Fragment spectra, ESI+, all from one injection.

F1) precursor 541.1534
153.1276 1
185.0416 3 C6H10NaO5+
186.8838 1
203.0530 1 C6H12NaO6+
212.1721 1
234.0480 1
235.0580 2 C10H12NaO5+
267.0838 5 C11H16NaO6+
269.0634 1 C10H14NaO7+
307.2621 1
311.0742 2 C12H16NaO8+
329.0839 25 C12H18NaO9+
361.2344 3
363.2502 3
397.1112 4 C16H22NaO10+
439.1202 1 C18H24NaO11+
470.0669 1
478.2562 1
479.1511 11 C21H28NaO11+
481.1295 3
523.1417 1
541.1528 100 C22H30NaO14+ (precursor)
What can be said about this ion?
C22H30NaO14+; most likely C22H30O14 as [M+Na]+. No structure assigned. Eluted at 4.5 min.
Chance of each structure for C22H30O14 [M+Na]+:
COC(=O)c1cc(OC)c(OC2OC(COC(=O)CC(C)(O)CC(=O)O)C(O)C(O)C2O)c(OC)c1 (49%)
not listed (51%)

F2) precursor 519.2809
57.0342 3
71.0497 29 C4H7O+
83.0496 2 C5H7O+
85.0289 52 C4H5O2+
95.0494 3 C6H7O+
95.0859 3 C7H11+
99.0807 44 C6H11O+
109.1013 5 C8H13+
121.1011 4 C9H13+
123.1169 2 C9H15+
127.0389 2 C6H7O3+
129.0546 37 C6H9O3+
135.1167 9 C10H15+
137.0962 5 C9H13O+
147.0651 8 C6H11O4+
155.1065 18 C9H15O2+
175.1486 4 C13H19+
177.0545 16
193.1586 23 C13H21O+
211.1690 100 C13H23O2+
448.1514 2
519.2875 2
Identity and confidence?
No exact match. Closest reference: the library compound, CC1CCC2(O1)C(C)(C)CC(OC1OC(COC3OCC(O)(CO)C3O)C(O)C(O)C1O)CC2(C)O ([M+H-H2O]+ 505.2643), shifted by +14.0157 (+CH2). Ion formula C25H43O11+. Most simply one more CH2 (methylated form or homolog), position undetermined. The scaffold is a hypothesis. Eluted at 4.7 min.

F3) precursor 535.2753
69.0340 3
85.0288 44 C4H5O2+
91.0394 3
95.0859 3 C7H11+
97.0287 11 C5H5O2+
99.0443 3 C5H7O2+
99.0807 45 C6H11O+
109.0286 4
109.1012 5 C8H13+
121.1013 4 C9H13+
123.1166 3 C9H15+
127.0389 18 C6H7O3+
133.1012 2 C10H13+
135.1168 9 C10H15+
137.0958 3 C9H13O+
145.0494 29 C6H9O4+
155.1064 16 C9H15O2+
163.0598 6 C6H11O5+
175.1483 4 C13H19+
192.0389 6
193.1584 22 C13H21O+
211.1689 100 C13H23O2+
Identity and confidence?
Level 3: related to the [M+H-H2O]+ ion of a known compound, CC1CCC2(O1)C(C)(C)CC(OC1OC(COC3OCC(O)(CO)C3O)C(O)C(O)C1O)CC2(C)O, with +CH2O (+30.0106 Da). Ion formula C25H43O12+. The scaffold is a hypothesis. Eluted at 4.3 min.

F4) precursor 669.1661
261.0388 7 C13H9O6+
273.0388 17 C14H9O6+
285.0391 7 C15H9O6+
301.0345 5 C15H9O7+
303.0497 5 C15H11O7+
315.0493 3
323.0552 4 C18H11O6+
327.0494 47 C17H11O7+
341.0646 3
345.0603 6 C17H13O8+
351.0493 34 C19H11O7+
369.0596 71 C19H13O8+
387.0703 10 C19H15O9+
411.0705 41 C21H15O9+
429.0811 36 C21H17O10+
447.0912 10 C21H19O11+
471.0905 5 C23H19O11+
489.1022 12 C23H21O12+
507.1127 100 C23H23O13+
531.1112 4 C25H23O13+
573.1226 5 C27H25O14+
669.1646 18 C29H33O18+ (precursor)
Which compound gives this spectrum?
C29H33O18+; most likely C29H32O18 as [M+H]+. No structure assigned. Eluted at 4.3 min.

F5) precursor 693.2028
97.0288 6 C5H5O2+
109.0286 7 C6H5O2+
126.0912 3
127.0392 4 C6H7O3+
144.1029 1
177.0549 1
201.0545 1
207.0650 2
233.0803 3
245.0442 2
265.0861 4
291.0644 2
297.1118 8 C18H17O4+
322.0827 1
323.0909 100 C19H15O5+
340.0937 4
341.1015 17 C19H17O6+
351.0855 2
431.1121 4
449.1233 12 C25H21O8+
485.1440 3
513.1387 2
Best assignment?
Tentative composition C32H37O17+. Eluted at 4.4 min.

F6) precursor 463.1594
121.0286 44 C7H5O2+
207.0283 21 C10H7O5+
219.0649 50 C12H11O4+
231.0287 24 C12H7O5+
231.0646 32 C13H11O4+
235.0597 19
249.0755 100 C13H13O5+
273.0754 68 C15H13O5+
285.0756 55 C16H13O5+
303.0850 21
313.0703 28 C17H13O6+
313.1068 90 C18H17O5+
315.0858 46 C17H15O6+
325.0697 22
325.1069 75 C19H17O5+
333.0958 25 C17H17O7+
343.1177 32 C19H19O6+
367.1184 84 C21H19O6+
379.1172 80 C22H19O6+
391.1177 37 C23H19O6+
409.1307 29 C23H21O7+
427.1433 19
What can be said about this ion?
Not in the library, but it fragments like 1,5-anhydro-1-[2,4,6-trihydroxy-3-(4-hydroxybenzoyl)phenyl]-d-glucitol (O=C(c1ccc(O)cc1)c1c(O)cc(O)c(C2OC(CO)C(O)C(O)C2O)c1O) offset by +54.0470 = +C4H6. Ion C23H27O10+, neutral C23H26O10. Treat the relationship as a lead only. Eluted at 7.0 min.

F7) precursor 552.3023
85.0288 13 C4H5O2+
99.0807 30 C6H11O+
103.0391 13
109.0286 2 C6H5O2+
109.1015 3 C8H13+
121.1011 3 C9H13+
127.0389 24 C6H7O3+
133.1014 5 C10H13+
135.1164 6 C10H15+
145.0493 30 C6H9O4+
155.1067 9 C9H15O2+
163.0599 26
165.1634 3
175.1479 3 C13H19+
187.0600 4
193.1585 35 C13H21O+
205.0702 3
211.1689 100 C13H23O2+
271.0807 6 C12H15O7+
289.0896 4
307.1017 9 C12H19O9+
517.2638 35 C25H41O11+
Which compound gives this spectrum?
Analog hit: a known compound | CC1CCC2(O1)C(C)(C)CC(OC1OC(COC3OCC(O)(CO)C3O)C(O)C(O)C1O)CC2(C)O | [M+NH4]+ | delta +12.0000 | +C. That gives C25H42O12 ([M+NH4]+). Treat the relationship as a lead only. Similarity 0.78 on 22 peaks. Eluted at 5.2 min.

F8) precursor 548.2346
69.0339 2
73.0289 2
79.0548 2
85.0289 72 C4H5O2+
85.0653 28 C5H9O+
91.0395 7 C3H7O3+
97.0288 16 C5H5O2+
99.0443 3
105.0337 8 C7H5O+
109.0286 4 C6H5O2+
123.0442 88 C7H7O2+
126.0911 2
127.0391 36 C6H7O3+
145.0495 100 C6H9O4+
163.0599 31 C6H11O5+
189.0914 6 C12H13O2+
199.1439 4
211.0955 3
229.1068 6 C11H17O5+
285.0960 6 C13H17O7+
325.1134 2
368.2838 2
Annotation?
C24H38NO13+; most likely C24H34O13 as [M+NH4]+. No structure assigned. Likely class: Fatty Acyls. Eluted at 4.8 min.

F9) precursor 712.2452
69.0341 11 C4H5O+
73.0291 8 C3H5O2+
81.0339 10 C5H5O+
85.0287 36 C4H5O2+
97.0287 52 C5H5O2+
99.0080 6 C4H3O3+
99.0443 10 C5H7O2+
109.0285 57 C6H5O2+
117.0186 7 C4H5O4+
127.0389 100 C6H7O3+
137.0595 10 C8H9O2+
145.0494 37 C6H9O4+
243.0491 59 C10H11O7+
257.1854 6
261.0600 46 C10H13O8+
273.1117 14 C16H17O4+
325.1065 11 C19H17O5+
353.1014 19 C20H17O6+
369.0807 10 C16H17O10+
387.0913 40 C16H19O11+
405.1019 74 C16H21O12+
423.1105 15
What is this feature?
C32H42NO17+; most likely C32H38O17 as [M+NH4]+. No structure assigned. Eluted at 4.5 min.

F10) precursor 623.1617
69.0340 1 C4H5O+
85.0289 11 C4H5O2+
97.0288 1 C5H5O2+
127.0389 3 C6H7O3+
145.0495 2 C6H9O4+
207.0657 1
299.0547 100 C16H11O6+
341.0640 2
461.1079 16 C22H21O11+
What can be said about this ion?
Level 3: related to the [M+H]+ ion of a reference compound, O=c1c(OC2OC(CO)C(O)C(O)C2O)c(-c2ccc(O)cc2)oc2cc(OC3OC(CO)C(O)C(O)C3O)cc(O)c12, with +C (+12.0000 Da). Likely C28H30O16, observed as [M+H]+. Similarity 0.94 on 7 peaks. Eluted at 5.1 min.

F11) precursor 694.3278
71.0497 37 C4H7O+
83.0496 9 C5H7O+
85.0289 100 C4H5O2+
109.1013 10 C8H13+
129.0546 72 C6H9O3+
133.1008 16 C10H13+
147.0649 34 C6H11O4+
164.0920 11 C6H14NO4+
175.1480 91 C13H19+
177.0387 12 C6H9O6+
193.1577 12
215.0547 16 C9H11O6+
229.0705 21 C10H13O6+
243.0862 9 C11H15O6+
257.1014 8 C12H17O6+
257.1856 11
271.1166 17 C13H19O6+
323.0916 12 C19H15O5+
324.0938 15 C11H18NO10+
339.2621 8
351.1795 77 C19H27O6+
357.2751 7
Which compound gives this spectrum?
C31H52NO16+; most likely C31H48O16 as [M+NH4]+. No structure assigned. Eluted at 4.3 min.

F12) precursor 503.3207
69.0706 12 C5H9+
81.0703 23 C6H9+
85.0288 15 C4H5O2+
93.0703 33 C7H9+
95.0859 29 C7H11+
107.0858 18 C8H11+
109.1015 24 C8H13+
119.0859 11 C9H11+
121.1012 54 C9H13+
123.1169 100 C9H15+
135.1168 17 C10H15+
139.1115 24 C9H15O+
147.1166 21 C11H15+
149.0959 12 C10H13O+
149.1323 17 C11H17+
159.1170 13 C12H15+
167.1063 34 C10H15O2+
173.1326 11 C13H17+
269.2248 18
287.2366 15
305.2473 26 C20H33O2+
323.2580 78 C20H35O3+
Annotation?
Ion formula C26H47O9+; adduct and structure open. Eluted at 5.0 min.

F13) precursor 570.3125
85.0288 12 C4H5O2+
97.0287 3 C5H5O2+
99.0807 15 C6H11O+
109.1012 2 C8H13+
127.0389 6 C6H7O3+
133.1008 2 C10H13+
135.1167 2 C10H15+
145.0493 14 C6H9O4+
155.1066 4 C9H15O2+
163.0598 5 C6H11O5+
175.1479 3 C13H19+
193.1585 18 C13H21O+
211.1689 100 C13H23O2+
229.1795 9 C13H25O3+
325.1143 1 C12H21O10+
373.2210 3 C19H33O7+
535.2744 3 C25H43O12+
Annotation?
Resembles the [M+NH4]+ spectrum of a known compound (CC1CCC2(O1)C(C)(C)CC(OC1OC(COC3OCC(O)(CO)C3O)C(O)C(O)C1O)CC2(C)O, m/z 540.3015); the precursor differs by +CH2O. So [M+NH4]+ of C25H44O13. Treat the relationship as a lead only. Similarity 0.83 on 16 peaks. Eluted at 4.3 min.

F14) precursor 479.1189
85.0287 7 C4H5O2+
103.0392 10 C4H7O3+
165.0909 40
287.0545 44 C15H11O6+
299.0546 77 C16H11O6+
315.0497 5
317.0651 100 C16H13O7+
327.0861 4 C18H15O6+
329.0651 7
337.0696 4 C19H13O6+
341.0652 59 C18H13O7+
347.0754 4
355.0796 6
359.0769 4
365.0655 23 C20H13O7+
383.0755 45 C20H15O8+
401.0865 17 C20H17O9+
419.0967 5
425.0853 4 C22H17O9+
443.0963 32 C22H19O10+
461.1074 21 C22H21O11+
479.1182 59 C22H23O12+ (precursor)
Which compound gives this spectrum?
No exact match. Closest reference: 6'-O-Acetylmangiferin, CC(=O)OCC1OC(c2c(O)cc3oc4cc(O)c(O)cc4c(=O)c3c2O)C(O)C(O)C1O ([M+H]+ 465.1028), shifted by +14.0157 (+CH2). Likely C22H22O12, observed as [M+H]+. Treat the relationship as a lead only. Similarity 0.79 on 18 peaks. Eluted at 5.1 min.

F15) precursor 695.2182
69.0341 12 C4H5O+
73.0289 8 C3H5O2+
81.0340 13 C5H5O+
85.0289 49 C4H5O2+
97.0287 47 C5H5O2+
99.0077 6 C4H3O3+
99.0443 13 C5H7O2+
109.0286 59 C6H5O2+
117.0183 7 C4H5O4+
127.0389 100 C6H7O3+
137.0597 8 C8H9O2+
145.0493 37 C6H9O4+
177.0541 5 C10H9O3+
225.0387 5 C10H9O6+
243.0489 48 C10H11O7+
261.0601 24 C10H13O8+
273.1108 7
325.1064 12 C19H17O5+
353.1008 17 C20H17O6+
369.0818 6 C16H17O10+
387.0913 21 C16H19O11+
405.1013 22 C16H21O12+
What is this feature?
Ion formula C32H39O17+; adduct and structure open. Eluted at 4.4 min.

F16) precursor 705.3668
114.9923 1
142.0865 1
150.1208 1
175.0381 1
327.3548 1
343.1719 11 C15H28NaO7+
356.2927 1
385.1821 18
394.8015 1
394.9882 1
399.8419 1
418.2067 1
525.3041 6 C26H46NaO9+
564.1669 1
705.3655 100 C32H58NaO15+ (precursor)
What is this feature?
C32H58NaO15+; most likely C32H58O15 as [M+Na]+. No structure assigned. Another ion of the same compound would help confirm this. Eluted at 4.6 min.

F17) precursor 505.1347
95.0859 1
109.1015 1
123.1169 2
289.2521 1
301.0696 2
307.2640 2
313.0703 24 C17H13O6+
325.0700 2
327.0862 2
339.0855 6 C19H15O6+
341.0644 2
343.0807 43 C18H15O7+
353.1014 22 C20H17O6+
363.0847 3
367.0807 37 C20H15O7+
381.0966 9 C21H17O7+
391.0806 14 C22H15O7+
409.0911 100 C22H17O8+
427.1025 3
451.1031 3
469.1123 29 C24H21O10+
487.1217 6 C24H23O11+
What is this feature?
C24H25O12+; most likely C24H24O12 as [M+H]+. No structure assigned. Eluted at 4.8 min.

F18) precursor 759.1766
85.0288 1
145.0282 1
163.0387 100 C9H7O3+
261.0392 3
273.0393 5 C14H9O6+
285.0391 9 C15H9O6+
299.0529 1
303.0495 96 C15H11O7+
323.0542 3
327.0491 29 C17H11O7+
327.0875 1
351.0487 11 C19H11O7+
357.0586 1
369.0599 40 C19H13O8+
387.0712 5 C19H15O9+
405.0811 3
543.1118 1
561.1232 7 C26H25O14+
579.1349 12 C26H27O15+
723.1576 1
747.6176 1
What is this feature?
C35H35O19+; most likely C35H34O19 as [M+H]+. No structure assigned. Likely class: Benzopyrans. Eluted at 4.3 min.

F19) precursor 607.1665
69.0341 1 C4H5O+
71.0498 3 C4H7O+
85.0288 11 C4H5O2+
97.0287 1 C5H5O2+
127.0390 3
129.0545 1 C6H9O3+
145.0494 1 C6H9O4+
299.0546 100 C16H11O6+
341.0648 2
461.1071 21 C22H21O11+
Annotation?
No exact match. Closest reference: kaempferol-3-O-rutinoside, CC1OC(OCC2OC(Oc3c(-c4ccc(O)cc4)oc4cc(O)cc(O)c4c3=O)C(O)C(O)C2O)C(O)C(O)C1O ([M+H]+ 595.1657), shifted by +12.0000 (+C). Formula C28H30O15, [M+H]+. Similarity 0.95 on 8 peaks. Eluted at 5.4 min.

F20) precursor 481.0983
85.0288 9 C4H5O2+
103.0393 17 C4H7O3+
145.0491 3
277.0345 4 C13H9O7+
289.0340 38 C14H9O7+
301.0338 55 C15H9O7+
313.0338 6 C16H9O7+
315.0496 3 C16H11O7+
317.0294 3
319.0443 100 C15H11O8+
319.1265 3
331.0446 3
339.0497 5 C18H11O7+
343.0446 41 C17H11O8+
349.0559 3
357.0605 3 C18H13O8+
367.0444 20 C19H11O8+
385.0546 21 C19H13O9+
403.0657 11 C19H15O10+
421.0729 3
445.0704 3
481.0984 36 C21H21O13+ (precursor)
Identity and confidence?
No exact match. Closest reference: 6'-O-Acetylmangiferin, CC(=O)OCC1OC(c2c(O)cc3oc4cc(O)c(O)cc4c(=O)c3c2O)C(O)C(O)C1O ([M+H]+ 465.1028), shifted by +15.9949 (+O). So [M+H]+ of C21H20O13. Most simply an extra oxygen (hydroxylated or oxidized form), position undetermined. The scaffold is a hypothesis. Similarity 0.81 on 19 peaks. Eluted at 4.8 min.

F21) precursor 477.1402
273.0390 6 C14H9O6+
285.0390 10 C15H9O6+
315.0490 12
315.0867 5 C17H15O6+
325.0700 4
327.0856 100 C18H15O6+
339.0493 7
339.0865 6 C19H15O6+
351.0500 4
353.0650 4
353.1036 9 C20H17O6+
357.0959 29 C19H17O7+
367.1156 6
369.0602 5
381.0973 50 C21H17O7+
393.0958 21 C22H17O7+
395.1122 4 C22H19O7+
405.0956 21 C23H17O7+
411.1062 8 C22H19O8+
423.1071 23 C23H19O8+
441.1172 16 C23H21O9+
459.1290 5 C23H23O10+
What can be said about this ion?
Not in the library, but it fragments like 2-C-beta-Glucofuranosylmangiferin (O=c1c2cc(O)c(O)cc2oc2cc(O)c(C3OC(C(O)CO)C(O)C3O)c(O)c12) offset by +54.0470 = +C4H6. So [M+H]+ of C23H24O11. The formula is firmer than the structure. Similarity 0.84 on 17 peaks. Eluted at 6.1 min.

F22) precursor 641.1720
85.0288 5 C4H5O2+
103.0392 7 C4H7O3+
145.0282 3
177.0544 30 C10H9O3+
275.0558 7 C14H11O6+
285.1225 9
287.0547 18 C15H11O6+
299.0547 63 C16H11O6+
303.1335 20
303.2279 4
315.0493 2
317.0652 76 C16H13O7+
329.0648 4 C17H13O7+
341.0648 46 C18H13O7+
355.0812 4
365.0647 21
383.0755 28 C20H15O8+
401.0872 8 C20H17O9+
419.0946 2
443.0969 27 C22H19O10+
461.1068 22 C22H21O11+
479.1180 100 C22H23O12+
What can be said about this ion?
C28H33O17+; most likely C28H32O17 as [M+H]+. No structure assigned. Eluted at 4.5 min.

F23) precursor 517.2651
85.0289 29 C4H5O2+
95.0859 6 C7H11+
97.0288 12 C5H5O2+
99.0808 96 C6H11O+
103.0393 28
109.0287 10 C6H5O2+
109.1014 8 C8H13+
121.1012 9 C9H13+
123.1168 9 C9H15+
127.0390 64 C6H7O3+
135.1168 22 C10H15+
137.0961 6 C9H13O+
145.0494 45 C6H9O4+
155.1065 25 C9H15O2+
163.0600 15
165.1637 7 C12H21+
175.1481 7 C13H19+
177.0544 6
187.0600 12
193.1586 56 C13H21O+
211.1690 100 C13H23O2+
271.0806 8
What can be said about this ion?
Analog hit: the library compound | CC1CCC2(O1)C(C)(C)CC(OC1OC(COC3OCC(O)(CO)C3O)C(O)C(O)C1O)CC2(C)O | [M+H-H2O]+ | delta +12.0000 | +C. That gives C25H41O11+. The formula is firmer than the structure. Eluted at 5.2 min.

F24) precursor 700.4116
69.0705 5 C5H9+
81.0703 12 C6H9+
93.0702 13 C7H9+
95.0860 9 C7H11+
109.1013 9 C8H13+
121.1012 33 C9H13+
123.1171 13 C9H15+
135.1165 7 C10H15+
137.1320 6 C10H17+
139.1114 14 C9H15O+
149.0962 5 C10H13O+
149.1323 5 C11H17+
151.1116 6 C10H15O+
153.1274 5 C10H17O+
167.1064 40 C10H15O2+
169.1223 5 C10H17O2+
269.2264 9 C20H29+
275.2367 6 C19H31O+
287.2365 21 C20H31O+
293.2463 10 C19H33O2+
305.2471 76 C20H33O2+
323.2577 100 C20H35O3+
What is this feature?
C32H62NO15+; most likely C32H58O15 as [M+NH4]+. No structure assigned. Eluted at 4.7 min.

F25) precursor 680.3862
85.0288 3
107.0857 2
109.1012 3
111.0441 2
123.1169 24 C9H15+
129.0547 3
153.0908 30 C9H13O2+
177.0906 2
181.0857 5 C10H13O3+
195.1022 3
199.0963 27 C10H15O4+
209.1169 4
213.1120 4
235.1691 3
245.1524 3
251.1633 2
263.1637 3
283.2054 2
301.2157 27 C20H29O2+
319.2262 100 C20H31O3+
337.2366 13 C20H33O4+
429.2625 3
Identity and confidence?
C32H58NO14+; most likely C32H54O14 as [M+NH4]+. No structure assigned. Eluted at 5.2 min.

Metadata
Organism or sample type: Iris germanica
Instrument: Orbitrap Fusion
Study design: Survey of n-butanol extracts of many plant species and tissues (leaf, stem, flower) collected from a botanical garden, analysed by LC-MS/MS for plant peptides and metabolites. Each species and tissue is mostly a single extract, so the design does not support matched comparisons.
Setting: botanical garden, adult live plants
Material: leaf
Project: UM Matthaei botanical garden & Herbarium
